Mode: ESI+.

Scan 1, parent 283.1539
219.1381 100 C14H19O2+ (loss of CH2O2 + H2O)
74.0970 94
239.1795 89
223.1117 63
265.1600 53
121.1014 51
111.0444 43 C6H7O2+
159.1169 40
183.1168 39 C14H15+
109.1013 38 C8H13+
197.1329 38
195.1170 37
107.0858 29 C8H11+
145.1009 27
157.1008 26 C12H13+
95.0859 26 C7H11+
267.1738 24
105.0700 24 C8H9+
185.1321 23 C14H17+ (loss of CH6O5)
81.0704 23 C6H9+
201.1281 23 C14H17O+ (loss of CH6O4)
227.1435 22
171.1169 22 C13H15+
69.0704 22 C5H9+
147.0808 21 C10H11O+
169.1008 21 C13H13+
93.0701 20 C7H9+
155.0857 20 C12H11+
Ion C15H23O5+, likely [M+H]+ of C15H22O5; structure open. Retention 4.2 min.

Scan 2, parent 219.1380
159.1168 100
219.1379 56 C14H19O2+ (precursor)
173.1325 31
157.1011 27 C12H13+ (loss of C2H6O2)
105.0702 26 C8H9+
119.0857 22 C9H11+
121.1014 20
201.1275 19 C14H17O+ (loss of H2O)
145.1012 18
93.0703 18 C7H9+
81.0704 17 C6H9+
160.1202 15
133.1013 15
131.0856 15
183.1167 14 C14H15+ (loss of 2 H2O)
107.0859 14 C8H11+
95.0860 13 C7H11+
147.1171 11
161.0963 11 C11H13O+ (loss of C3H6O)
135.0804 11 C9H11O+ (loss of C5H8O)
163.0755 11 C10H11O2+ (loss of C4H8)
175.1475 11 C13H19+ (loss of CO2)
175.1117 10 C12H15O+ (loss of C2H4O)
161.1328 10 C12H17+ (loss of C2H2O2)
117.0701 10 C9H9+
135.1168 9
109.1013 9 C8H13+
145.0652 9 C10H9O+ (loss of C4H10O)
Composition C14H19O2+; not identified further. Co-elutes with scan 1, which gives this ion as a fragment: possibly formed in the source. Retention 4.2 min.

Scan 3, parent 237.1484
121.1013 100
107.0857 62 C8H11+
159.1168 57
219.1381 47 C14H19O2+ (loss of H2O)
93.0702 46 C7H9+
95.0859 40 C7H11+
81.0705 36 C6H9+
195.1172 35
119.0854 33 C9H11+
135.1168 32
133.1011 31
109.1014 30 C8H13+
105.0700 28 C8H9+
89.0602 25
183.1168 25 C14H15+ (loss of 3 H2O)
157.1013 24 C12H13+ (loss of C2H8O3)
69.0704 24 C5H9+
237.1472 22 C14H21O3+ (precursor)
145.1014 22
123.1171 21
173.1319 21
179.1071 21 C11H15O2+ (loss of C3H6O)
201.1269 20 C14H17O+ (loss of 2 H2O)
111.0811 20 C7H11O+
163.1113 19 C11H15O+ (loss of C3H6O2)
131.0850 19
85.0651 19 C5H9O+
161.1322 18 C12H17+ (loss of C2H4O3)
Composition C14H21O3+; not identified further. Retention 4.3 min.

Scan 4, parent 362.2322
74.0970 100
239.1794 91 C18H23+
149.0962 53
107.0859 43 C8H11+
344.2211 42
285.1845 36 C19H25O2+ (loss of C2H7NO2)
317.1750 35 C19H25O4+ (loss of C2H7N)
197.1328 35 C15H17+
121.1013 32
109.1015 28 C8H13+
303.2310 27
133.1012 27
95.0860 27 C7H11+
93.0704 26 C7H9+
362.2281 26
81.0705 25 C6H9+
273.2207 24
159.1170 24
145.1010 23
151.1119 23 C10H15O+
299.1642 23 C19H23O3+ (loss of C2H9NO)
147.1168 23
119.0857 23 C9H11+
123.1171 23
183.1170 22 C14H15+
135.1168 21
257.1531 21 C17H21O2+
240.1819 21
Composition C21H32NO4+; not identified further. Retention 4.3 min.

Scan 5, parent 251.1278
205.1220 100 C13H17O2+ (loss of CH2O2)
121.0649 76 C8H9O+
177.1272 71 C12H17O+ (loss of C2H2O3)
159.1168 61
107.0858 44 C8H11+
105.0702 38 C8H9+
197.1331 37
95.0858 37 C7H11+
209.1333 36
81.0704 34 C6H9+
133.1012 32
119.0856 29 C9H11+
238.1354 29
121.1012 27
149.0594 26 C9H9O2+
145.1012 25
85.0652 23 C5H9O+
109.1016 22 C8H13+
93.0704 21 C7H9+
135.1170 21
251.1306 21 C14H19O4+ (precursor)
147.1171 21
211.1484 20
131.0857 20
187.1115 19 C13H15O+ (loss of CH2O2 + H2O)
206.1253 19
163.1120 18 C11H15O+ (loss of C3H4O3)
98.0966 18
Ion C14H19O4+, likely [M+H]+ of C14H18O4; structure open. Retention 4.2 min.
Structure candidates for C14H18O4 [M+H]+, most likely first: CC1(C)CC2(C)C(=O)OC3OC(=O)C4CCC1C342: 4%; CC1=C(C)C2(C)OC1(C)C1(C)C(=O)OC(=O)C21C: 4%; orobanchol ABC-rings, CC1(C)CCCC2=C1C1OC(=O)C(=CO)C1C2O: 4%; not listed: 88%

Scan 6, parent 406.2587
269.1898 100 C19H25O+
406.2607 95 C23H36NO5+ (precursor)
287.2004 87 C19H27O2+
74.0961 84 C4H12N+
173.1325 64
99.0808 58 C6H11O+
270.1932 25
115.0756 23 C6H11O2+
187.1482 22 C14H19+
288.2035 20
241.1949 20 C18H25+
183.1170 20 C14H15+
225.1639 18 C17H21+
73.0644 16 C4H9O+
185.1325 14 C14H17+
69.0696 13 C5H9+
251.1792 12
174.1361 10
255.1742 10 C18H23O+
171.1168 9 C13H15+
60.0443 7 C2H6NO+
301.2166 7 C20H29O2+
215.1429 7 C15H19O+
303.1950 7 C19H27O3+
57.0698 7 C4H9+
159.1167 7
388.2101 7
81.0694 7 C6H9+
Composition C23H36NO5+; not identified further. Retention 4.3 min.

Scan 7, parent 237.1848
121.1013 100
159.1167 50
93.0703 44 C7H9+
107.0858 39 C8H11+
135.1167 35
219.1379 33
109.1014 24 C8H13+
95.0858 23 C7H11+
157.1012 22 C12H13+ (loss of C3H12O2)
81.0704 20 C6H9+
183.1167 19
201.1272 18
105.0702 17 C8H9+
177.1635 17 C13H21+ (loss of C2H4O2)
173.1323 16
119.0857 16 C9H11+
133.1013 14
123.1171 14
69.0705 14 C5H9+
111.0442 12 C6H7O2+
167.1062 11 C10H15O2+ (loss of C5H10)
83.0861 11 C6H11+
122.1047 11
145.1009 9
179.1429 9 C12H19O+ (loss of C3H6O)
181.1223 9 C11H17O2+ (loss of C4H8)
195.1161 9
131.0855 8
Ion C15H25O2+, likely [M+H]+ of C15H24O2; structure open. Retention 4.3 min.
Structure candidates for C15H24O2 [M+H]+, most likely first: farnesoic acid, CC(C)=CCCC(C)=CCCC(C)=CC(=O)O: 16%; CC(=O)OCC(C)=CC1=C(C)CCC1C(C)C: 7%; 2-(3,5,7-trimethyl-1-adamantyl)acetic acid, CC12CC3(C)CC(C)(C1)CC(CC(=O)O)(C2)C3: 7%; not listed: 70%

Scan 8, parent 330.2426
288.2319 100 C19H30NO+ (loss of C2H2O)
330.2430 99 C21H32NO2+ (precursor)
133.1012 87
147.1168 40
271.2045 35
74.0970 34 C4H12N+
121.1014 20
199.1483 20 C15H19+
60.0451 20 C2H6NO+
107.0859 19 C8H11+
119.0857 19 C9H11+
289.2372 18
227.1429 18 C16H19O+
284.1729 17
266.1618 17
287.2005 16 C19H27O2+ (loss of C2H5N)
105.0701 15 C8H9+
95.0860 15 C7H11+
211.1477 15 C16H19+
159.1170 13
215.1431 13 C15H19O+
137.0960 13 C9H13O+
197.1325 13 C15H17+
145.1016 13
147.0808 13 C10H11O+
253.1948 13 C19H25+ (loss of C2H7NO2)
81.0704 13 C6H9+
109.1015 12 C8H13+
Composition C21H32NO2+; not identified further. Retention 4.2 min.

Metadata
Source given for the study: environmental samples
MS platform: Q Exactive HF
Preparation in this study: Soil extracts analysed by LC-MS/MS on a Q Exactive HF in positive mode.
Sample metadata: method: positive mode LC-MS/MS, Q Exactive HF; setting: forest; material: forest soil
Data set: Tuebingen Forest Soil Meta-Metabolome
Tags: Soil, Meta-Metabolome
